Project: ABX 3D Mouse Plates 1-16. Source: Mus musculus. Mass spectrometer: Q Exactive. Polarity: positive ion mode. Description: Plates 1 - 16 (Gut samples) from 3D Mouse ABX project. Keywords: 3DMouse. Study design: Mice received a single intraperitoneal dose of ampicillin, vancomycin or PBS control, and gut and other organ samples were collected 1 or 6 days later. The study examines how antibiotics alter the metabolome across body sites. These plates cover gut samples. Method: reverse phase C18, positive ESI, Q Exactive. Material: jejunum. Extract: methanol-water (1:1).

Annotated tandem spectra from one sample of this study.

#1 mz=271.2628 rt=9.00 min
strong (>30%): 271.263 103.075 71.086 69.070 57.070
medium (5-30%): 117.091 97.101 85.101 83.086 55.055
C17H35O2+; most likely C17H34O2 as [M+H]+. No structure assigned. Class: Fatty Acyls.
Candidates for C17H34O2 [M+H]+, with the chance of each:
  0.38 Methyl hexadecanoate, CCCCCCCCCCCCCCCC(=O)OC
  0.62 other
Peak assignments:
  55.055: C4H7+
  57.070: C4H9+
  69.070: C5H9+
  71.086: C5H11+
  83.086: C6H11+
  85.101: C6H13+
  97.101: C7H13+
  103.075: C5H11O2+
  117.091: C6H13O2+
  271.263: precursor

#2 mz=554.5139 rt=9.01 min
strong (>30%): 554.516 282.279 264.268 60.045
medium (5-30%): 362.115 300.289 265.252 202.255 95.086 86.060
The ion is C34H68NO4+.
Peak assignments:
  60.045: C2H6NO+
  86.060: C4H8NO+
  95.086: C7H11+
  264.268: C18H34N+
  265.252: C18H33O+
  282.279: C18H36NO+
  300.289: C18H38NO2+
  554.516: precursor

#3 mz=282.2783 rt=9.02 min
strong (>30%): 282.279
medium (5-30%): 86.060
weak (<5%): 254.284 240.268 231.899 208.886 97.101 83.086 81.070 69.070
The ion is C18H36NO+.
Peak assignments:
  69.070: C5H9+
  81.070: C6H9+
  83.086: C6H11+
  86.060: C4H8NO+
  97.101: C7H13+
  240.268: C16H34N+ (C2H2O lost)
  254.284: C17H36N+ (CO lost)
  282.279: precursor

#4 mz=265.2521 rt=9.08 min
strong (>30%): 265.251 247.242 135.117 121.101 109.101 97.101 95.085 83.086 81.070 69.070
The ion is C18H33O+. Class: Fatty Acyls.
Peak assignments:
  69.070: C5H9+
  81.070: C6H9+
  83.086: C6H11+
  95.085: C7H11+
  97.101: C7H13+
  109.101: C8H13+
  121.101: C9H13+
  135.117: C10H15+
  247.242: C18H31+ (H2O lost)
  265.251: precursor

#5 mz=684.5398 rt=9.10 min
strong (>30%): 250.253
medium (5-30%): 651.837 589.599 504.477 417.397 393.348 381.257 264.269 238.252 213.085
C39H74NO8+; most likely C39H73NO8 as [M+H]+. No structure assigned. Class: Sphingolipids.
Peak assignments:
  238.252: C16H32N+
  250.253: C17H32N+
  264.269: C18H34N+
  504.477: C33H62NO2+

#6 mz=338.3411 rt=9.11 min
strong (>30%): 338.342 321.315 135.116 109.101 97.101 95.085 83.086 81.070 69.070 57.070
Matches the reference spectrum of FA 22:1 amide: C22H43NO, ion [M+H]+. (fatty acid amide).
Peak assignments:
  57.070: C4H9+
  69.070: C5H9+
  81.070: C6H9+
  83.086: C6H11+
  95.085: C7H11+
  97.101: C7H13+
  109.101: C8H13+
  135.116: C10H15+
  321.315: C22H41O+ (NH3 lost)
  338.342: precursor

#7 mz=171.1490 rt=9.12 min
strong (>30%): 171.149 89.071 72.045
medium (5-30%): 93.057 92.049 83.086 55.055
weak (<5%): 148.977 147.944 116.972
C9H19N2O+; most likely C9H18N2O as [M+H]+. No structure assigned.
Candidates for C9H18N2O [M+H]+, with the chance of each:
  0.28 3-Cyclohexyl-1,1-dimethylurea, CN(C)C(=O)NC1CCCCC1
  0.72 other
Peak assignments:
  55.055: C4H7+
  72.045: C3H6NO+ (C6H13N lost)
  83.086: C6H11+ (C3H8N2O lost)
  89.071: C3H9N2O+ (C6H10 lost)
  92.049: C6H6N+ (C3H13NO lost)
  171.149: precursor

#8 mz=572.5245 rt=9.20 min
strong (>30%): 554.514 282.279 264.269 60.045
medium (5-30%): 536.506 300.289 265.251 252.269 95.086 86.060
C34H70NO5+; most likely C34H69NO5 as [M+H]+. No structure assigned. Class: Sphingolipids.
Peak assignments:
  60.045: C2H6NO+
  86.060: C4H8NO+
  95.086: C7H11+
  252.269: C17H34N+
  264.269: C18H34N+
  282.279: C18H36NO+
  300.289: C18H38NO2+
  536.506: C34H66NO3+ (2 H2O lost)
  554.514: C34H68NO4+ (H2O lost)

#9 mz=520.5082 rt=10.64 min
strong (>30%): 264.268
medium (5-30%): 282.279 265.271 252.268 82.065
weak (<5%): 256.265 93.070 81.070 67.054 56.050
Fragments are those of a ceramide. Mass fits Cer 18:1;O2/16:0, C34H67NO3, as [M+H-H2O]+.
Peak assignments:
  82.065: C5H8N+
  252.268: C17H34N+
  264.268: C18H34N+
  282.279: C18H36NO+

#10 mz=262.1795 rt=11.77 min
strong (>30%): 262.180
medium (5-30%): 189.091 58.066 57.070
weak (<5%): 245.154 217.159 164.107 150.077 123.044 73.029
The ion is C16H24NO2+.
Peak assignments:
  57.070: C4H9+
  58.066: C3H8N+
  73.029: C3H5O2+
  123.044: C7H7O2+
  164.107: C10H14NO+ (C6H10O lost)
  189.091: C12H13O2+ (C4H11N lost)
  217.159: C15H21O+ (CH3NO lost)
  245.154: C16H21O2+ (NH3 lost)
  262.180: precursor

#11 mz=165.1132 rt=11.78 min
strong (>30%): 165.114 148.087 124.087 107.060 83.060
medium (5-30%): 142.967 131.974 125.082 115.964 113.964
The ion is C8H13N4+.
Peak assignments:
  83.060: C4H7N2+ (C4H6N2 lost)
  107.060: C6H7N2+ (C2H6N2 lost)
  124.087: C6H10N3+ (C2H3N lost)
  125.082: C5H9N4+ (C3H4 lost)
  148.087: C8H10N3+ (NH3 lost)
  165.114: precursor
